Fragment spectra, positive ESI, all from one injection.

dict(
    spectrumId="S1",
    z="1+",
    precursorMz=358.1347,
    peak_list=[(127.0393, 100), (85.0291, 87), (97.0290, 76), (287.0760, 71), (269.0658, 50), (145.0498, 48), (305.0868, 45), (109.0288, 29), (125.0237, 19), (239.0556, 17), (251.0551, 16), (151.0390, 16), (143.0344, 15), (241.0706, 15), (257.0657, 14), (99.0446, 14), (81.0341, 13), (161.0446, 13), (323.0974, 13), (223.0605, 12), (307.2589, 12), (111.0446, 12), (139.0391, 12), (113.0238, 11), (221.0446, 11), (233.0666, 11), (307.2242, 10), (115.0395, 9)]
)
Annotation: Ion C12H24NO11+, likely [M+NH4]+ of C12H20O11; structure open. Confidence 0.99. tR 57 s.
Fragment ions: 81.0341: C5H5O+; 85.0291: C4H5O2+; 97.0290: C5H5O2+; 99.0446: C5H7O2+; 109.0288: C6H5O2+; 111.0446: C6H7O2+; 113.0238: C5H5O3+; 115.0395: C5H7O3+; 125.0237: C6H5O3+; 127.0393: C6H7O3+; 139.0391: C7H7O3+; 143.0344: C6H7O4+; 145.0498: C6H9O4+; 151.0390: C8H7O3+; 161.0446: C6H9O5+; 223.0605: C11H11O5+; 233.0666: C9H13O7+; 239.0556: C11H11O6+; 241.0706: C11H13O6+; 257.0657: C11H13O7+; 269.0658: C12H13O7+; 287.0760: C12H15O8+; 305.0868: C12H17O9+; 323.0974: C12H19O10+

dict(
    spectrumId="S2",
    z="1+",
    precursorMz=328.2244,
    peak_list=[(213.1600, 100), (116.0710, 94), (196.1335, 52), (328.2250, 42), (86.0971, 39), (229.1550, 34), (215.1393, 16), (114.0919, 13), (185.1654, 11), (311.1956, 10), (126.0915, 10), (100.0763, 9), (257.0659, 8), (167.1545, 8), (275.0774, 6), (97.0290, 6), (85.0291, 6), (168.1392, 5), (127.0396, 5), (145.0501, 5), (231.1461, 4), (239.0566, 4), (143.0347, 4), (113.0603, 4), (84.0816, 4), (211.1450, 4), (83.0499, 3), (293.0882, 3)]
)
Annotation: Ion C16H30N3O4+, likely [M+H]+ of C16H29N3O4; structure open. Confidence 0.95. tR 59 s.
Candidates for C16H29N3O4 [M+H]+, with the chance of each: Val-Leu-Pro, CC(C)CC(NC(=O)C(N)C(C)C)C(=O)N1CCCC1C(=O)O: 0.15; Val-Ile-Pro, CCC(C)C(NC(=O)C(N)C(C)C)C(=O)N1CCCC1C(=O)O: 0.10; Ile-Val-Pro, CCC(C)C(N)C(=O)NC(C(=O)N1CCCC1C(=O)O)C(C)C: 0.05; Leu-Val-Pro, CC(C)CC(N)C(=O)NC(C(=O)N1CCCC1C(=O)O)C(C)C: 0.05; none of these: 0.65
Fragment ions: 85.0291: C4H5O2+; 86.0971: C5H12N+; 97.0290: C5H5O2+; 100.0763: C5H10NO+; 114.0919: C6H12NO+; 116.0710: C5H10NO2+; 126.0915: C7H12NO+; 127.0396: C6H7O3+; 145.0501: C6H9O4+; 167.1545: C10H19N2+; 168.1392: C10H18NO+; 185.1654: C10H21N2O+; 196.1335: C11H18NO2+; 213.1600: C11H21N2O2+; 215.1393: C10H19N2O3+; 229.1550: C11H21N2O3+; 328.2250: precursor

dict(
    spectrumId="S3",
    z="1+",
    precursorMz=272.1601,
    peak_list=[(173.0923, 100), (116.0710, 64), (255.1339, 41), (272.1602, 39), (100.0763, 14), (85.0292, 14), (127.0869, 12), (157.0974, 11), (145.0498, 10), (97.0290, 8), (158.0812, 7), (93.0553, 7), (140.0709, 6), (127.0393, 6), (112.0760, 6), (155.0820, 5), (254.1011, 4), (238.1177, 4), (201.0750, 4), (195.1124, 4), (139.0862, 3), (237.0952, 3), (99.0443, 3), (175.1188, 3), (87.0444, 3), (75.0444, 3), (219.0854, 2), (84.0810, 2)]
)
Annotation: Ion C12H22N3O4+, likely [M+H]+ of C12H21N3O4; structure open. Confidence 0.97. tR 60 s.
Fragment ions: 85.0292: C4H5O2+; 93.0553: C3H9O3+; 97.0290: C5H5O2+; 100.0763: C5H10NO+; 112.0760: C6H10NO+; 116.0710: C5H10NO2+; 127.0393: C6H7O3+; 127.0869: C6H11N2O+; 140.0709: C7H10NO2+; 145.0498: C6H9O4+; 155.0820: C7H11N2O2+; 157.0974: C7H13N2O2+; 158.0812: C7H12NO3+; 173.0923: C7H13N2O3+; 255.1339: C12H19N2O4+; 272.1602: precursor

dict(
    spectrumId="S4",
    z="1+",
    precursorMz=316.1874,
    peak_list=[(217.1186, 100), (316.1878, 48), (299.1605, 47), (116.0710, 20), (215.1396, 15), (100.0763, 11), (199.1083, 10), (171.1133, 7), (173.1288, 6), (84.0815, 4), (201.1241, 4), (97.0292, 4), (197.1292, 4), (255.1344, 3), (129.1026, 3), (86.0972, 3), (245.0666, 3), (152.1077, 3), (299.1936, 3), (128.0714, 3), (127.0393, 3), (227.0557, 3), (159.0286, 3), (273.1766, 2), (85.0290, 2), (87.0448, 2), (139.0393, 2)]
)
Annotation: Ion C14H26N3O5+, likely [M+H]+ of C14H25N3O5; structure open. Confidence 0.96. tR 60 s.
Fragment ions: 84.0815: C5H10N+; 100.0763: C5H10NO+; 116.0710: C5H10NO2+; 171.1133: C8H15N2O2+; 173.1288: C8H17N2O2+; 199.1083: C9H15N2O3+; 215.1396: C10H19N2O3+; 217.1186: C9H17N2O4+; 299.1605: C14H23N2O5+; 316.1878: precursor

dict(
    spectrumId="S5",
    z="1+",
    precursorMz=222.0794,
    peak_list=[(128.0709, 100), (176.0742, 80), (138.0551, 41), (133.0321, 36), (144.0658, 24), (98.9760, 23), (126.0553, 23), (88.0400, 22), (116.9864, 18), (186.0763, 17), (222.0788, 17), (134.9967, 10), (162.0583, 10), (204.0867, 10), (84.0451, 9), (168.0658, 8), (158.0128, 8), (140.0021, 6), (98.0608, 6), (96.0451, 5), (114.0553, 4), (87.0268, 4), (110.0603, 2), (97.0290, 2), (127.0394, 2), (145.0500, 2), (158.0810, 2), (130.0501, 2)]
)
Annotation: Ion C8H16NO4S+, likely [M+H]+ of C8H15NO4S; structure open. Confidence 0.99. tR 60 s.
Fragment ions: 84.0451: C4H6NO+; 88.0400: C3H6NO2+; 96.0451: C5H6NO+; 98.0608: C5H8NO+; 98.9760: H3O4S+; 114.0553: C5H8NO2+; 126.0553: C6H8NO2+; 128.0709: C6H10NO2+; 133.0321: C5H9O2S+; 138.0551: C7H8NO2+; 140.0021: C2H6NO4S+; 144.0658: C6H10NO3+; 162.0583: C6H12NO2S+; 168.0658: C8H10NO3+; 176.0742: C7H14NO2S+; 186.0763: C8H12NO4+; 222.0788: precursor

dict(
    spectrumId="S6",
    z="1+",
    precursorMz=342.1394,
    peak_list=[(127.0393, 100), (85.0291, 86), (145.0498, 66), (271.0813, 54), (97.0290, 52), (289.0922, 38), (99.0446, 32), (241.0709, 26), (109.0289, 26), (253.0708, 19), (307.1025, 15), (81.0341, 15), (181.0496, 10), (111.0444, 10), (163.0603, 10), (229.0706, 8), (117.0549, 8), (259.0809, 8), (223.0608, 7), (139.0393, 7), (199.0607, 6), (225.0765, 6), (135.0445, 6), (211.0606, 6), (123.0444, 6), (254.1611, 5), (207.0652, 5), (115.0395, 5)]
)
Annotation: Ion C12H24NO10+, likely [M+NH4]+ of C12H20O10; structure open. Confidence 0.99. tR 63 s.
Fragment ions: 81.0341: C5H5O+; 85.0291: C4H5O2+; 97.0290: C5H5O2+; 99.0446: C5H7O2+; 109.0289: C6H5O2+; 111.0444: C6H7O2+; 115.0395: C5H7O3+; 117.0549: C5H9O3+; 123.0444: C7H7O2+; 127.0393: C6H7O3+; 135.0445: C8H7O2+; 139.0393: C7H7O3+; 145.0498: C6H9O4+; 163.0603: C6H11O5+; 181.0496: C9H9O4+; 199.0607: C9H11O5+; 207.0652: C11H11O4+; 211.0606: C10H11O5+; 223.0608: C11H11O5+; 225.0765: C11H13O5+; 229.0706: C10H13O6+; 241.0709: C11H13O6+; 253.0708: C12H13O6+; 254.1611: C10H24NO6+; 271.0813: C12H15O7+; 289.0922: C12H17O8+; 307.1025: C12H19O9+

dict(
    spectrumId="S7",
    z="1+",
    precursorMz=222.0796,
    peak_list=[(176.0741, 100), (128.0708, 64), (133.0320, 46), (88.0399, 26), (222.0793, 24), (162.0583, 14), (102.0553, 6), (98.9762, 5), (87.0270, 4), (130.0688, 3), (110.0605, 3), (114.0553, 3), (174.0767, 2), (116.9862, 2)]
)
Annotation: Ion C8H16NO4S+, likely [M+H]+ of C8H15NO4S; structure open. Likely class: Carboxylic acids and derivatives. Confidence 1.00. tR 88 s.
Candidates for C8H15NO4S [M+H]+, with the chance of each: 2-(1-carboxyethylamino)-4-methylsulfanylbutanoic acid, CSCCC(NC(C)C(=O)O)C(=O)O: 0.50; none of these: 0.50
Fragment ions: 87.0270: C4H7S+; 88.0399: C3H6NO2+; 102.0553: C4H8NO2+; 128.0708: C6H10NO2+; 133.0320: C5H9O2S+; 162.0583: C6H12NO2S+; 176.0741: C7H14NO2S+; 222.0793: precursor

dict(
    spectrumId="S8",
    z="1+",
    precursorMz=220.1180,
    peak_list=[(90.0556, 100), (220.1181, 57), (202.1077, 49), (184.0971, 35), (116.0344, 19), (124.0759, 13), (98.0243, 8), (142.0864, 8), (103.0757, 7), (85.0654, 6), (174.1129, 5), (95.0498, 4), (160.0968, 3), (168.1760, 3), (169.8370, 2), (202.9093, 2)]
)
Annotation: Putatively pantothenic acid (C9H17NO5, [M+H]+): CC(C)(CO)C(O)C(=O)NCCC(=O)O. tR 128 s.
Fragment ions: 85.0654: C5H9O+; 90.0556: C3H8NO2+; 95.0498: C6H7O+; 98.0243: C4H4NO2+; 103.0757: C5H11O2+ (piece *C(O)C(C)(C)CO); 116.0344: C4H6NO3+ (piece *C(=O)NCCC(=O)O); 124.0759: C7H10NO+; 142.0864: C7H12NO2+; 160.0968: C7H14NO3+ (piece *CNC(=O)C(O)C(C)(C)CO); 174.1129: C8H16NO3+; 184.0971: C9H14NO3+; 202.1077: C9H16NO4+; 220.1181: precursor

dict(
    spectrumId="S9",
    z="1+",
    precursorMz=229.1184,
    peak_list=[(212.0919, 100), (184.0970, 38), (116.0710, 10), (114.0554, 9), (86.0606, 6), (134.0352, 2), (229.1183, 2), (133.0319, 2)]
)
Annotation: Ion C10H17N2O4+, likely [M+H]+ of C10H16N2O4; structure open. Confidence 0.98. tR 141 s.
Candidates for C10H16N2O4 [M+H]+, with the chance of each: NC(=O)CCCC(=O)N1CCCC1C(=O)O (in silico): 0.22; CC(CC(N)=O)C(=O)N1CCCC1C(=O)O: 0.05; none of these: 0.73
Fragment ions: 86.0606: C4H8NO+; 114.0554: C5H8NO2+; 116.0710: C5H10NO2+; 184.0970: C9H14NO3+; 212.0919: C10H14NO4+; 229.1183: precursor

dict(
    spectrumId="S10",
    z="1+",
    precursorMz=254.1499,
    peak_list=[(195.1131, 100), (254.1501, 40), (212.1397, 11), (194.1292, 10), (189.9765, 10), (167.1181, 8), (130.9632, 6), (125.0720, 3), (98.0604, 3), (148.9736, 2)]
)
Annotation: Ion C12H20N3O3+, likely [M+H]+ of C12H19N3O3; structure open. Confidence 0.97. tR 156 s.
Candidates for C12H19N3O3 [M+H]+, with the chance of each: CC(=O)NCCCC1NC(=O)C2CCCN2C1=O (in silico): 0.22; none of these: 0.78
Fragment ions: 167.1181: C9H15N2O+; 194.1292: C10H16N3O+; 195.1131: C10H15N2O2+; 212.1397: C10H18N3O2+; 254.1501: precursor

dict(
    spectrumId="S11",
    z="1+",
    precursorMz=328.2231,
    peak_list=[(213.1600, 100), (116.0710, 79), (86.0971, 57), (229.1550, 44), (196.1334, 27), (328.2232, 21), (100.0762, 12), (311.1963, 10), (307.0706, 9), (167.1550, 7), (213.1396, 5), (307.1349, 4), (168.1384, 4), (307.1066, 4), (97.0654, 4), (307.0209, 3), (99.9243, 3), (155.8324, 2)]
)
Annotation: Ion C16H30N3O4+, likely [M+H]+ of C16H29N3O4; structure open. Likely class: Carboxylic acids and derivatives. Confidence 0.98. tR 243 s.
Candidates for C16H29N3O4 [M+H]+, with the chance of each: Val-Leu-Pro, CC(C)CC(NC(=O)C(N)C(C)C)C(=O)N1CCCC1C(=O)O: 0.15; Val-Ile-Pro, CCC(C)C(NC(=O)C(N)C(C)C)C(=O)N1CCCC1C(=O)O: 0.10; Ile-Val-Pro, CCC(C)C(N)C(=O)NC(C(=O)N1CCCC1C(=O)O)C(C)C: 0.05; Leu-Val-Pro, CC(C)CC(N)C(=O)NC(C(=O)N1CCCC1C(=O)O)C(C)C: 0.05; none of these: 0.65
Fragment ions: 86.0971: C5H12N+; 100.0762: C5H10NO+; 116.0710: C5H10NO2+; 167.1550: C10H19N2+; 168.1384: C10H18NO+; 196.1334: C11H18NO2+; 213.1396: C14H17N2+; 213.1600: C11H21N2O2+; 229.1550: C11H21N2O3+; 311.1963: C16H27N2O4+; 328.2232: precursor

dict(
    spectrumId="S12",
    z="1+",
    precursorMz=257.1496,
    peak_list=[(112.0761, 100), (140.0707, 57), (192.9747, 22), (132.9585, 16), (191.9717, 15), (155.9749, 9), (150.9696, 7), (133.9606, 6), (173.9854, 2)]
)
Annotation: Composition C12H21N2O4+; not identified further. Likely class: Carboxylic acids and derivatives. Confidence 0.96. tR 246 s.
Fragment ions: 112.0761: C6H10NO+; 140.0707: C7H10NO2+

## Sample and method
Organism: Mus musculus
Mass spectrometer: Q Exactive
Method: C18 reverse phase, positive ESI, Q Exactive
Material: feces
Health: healthy
Extract: methanol-water (4:1)
Project: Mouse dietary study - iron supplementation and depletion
Tags: Dietary study, iron, metals
Repository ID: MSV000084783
